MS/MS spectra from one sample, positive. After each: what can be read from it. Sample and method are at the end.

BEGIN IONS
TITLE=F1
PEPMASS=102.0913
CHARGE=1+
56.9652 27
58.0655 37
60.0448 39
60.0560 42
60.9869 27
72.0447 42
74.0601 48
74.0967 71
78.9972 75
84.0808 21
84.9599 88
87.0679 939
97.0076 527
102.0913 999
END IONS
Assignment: Ion formula C5H12NO+; adduct and structure open. Possibly formed in the source. Estimated probability 1.00. Observed at 0.2 min.
Peaks: 102.0913 = C5H12NO+ precursor; 74.0967 = C4H12N+ (loss of CO); 74.0601 = C3H8NO+ (loss of C2H4); 72.0447 = C3H6NO+ (loss of C2H6); 60.0448 = C2H6NO+ (loss of C3H6)

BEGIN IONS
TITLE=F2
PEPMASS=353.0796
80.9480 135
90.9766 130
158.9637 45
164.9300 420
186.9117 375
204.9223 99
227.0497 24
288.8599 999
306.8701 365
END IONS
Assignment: No confident match or formula. Observed at 0.3 min.

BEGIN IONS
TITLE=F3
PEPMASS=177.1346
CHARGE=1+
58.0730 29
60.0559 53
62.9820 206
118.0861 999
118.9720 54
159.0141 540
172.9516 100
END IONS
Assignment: Ion formula C6H17N4O2+; adduct and structure open. This ion alone may not settle the call. Estimated probability 0.95. Observed at 0.3 min.
Peaks: 118.0861 = C5H12NO2+ (loss of CH5N3)

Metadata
Source given for the study: environmental samples
Instrument: Q Exactive
Study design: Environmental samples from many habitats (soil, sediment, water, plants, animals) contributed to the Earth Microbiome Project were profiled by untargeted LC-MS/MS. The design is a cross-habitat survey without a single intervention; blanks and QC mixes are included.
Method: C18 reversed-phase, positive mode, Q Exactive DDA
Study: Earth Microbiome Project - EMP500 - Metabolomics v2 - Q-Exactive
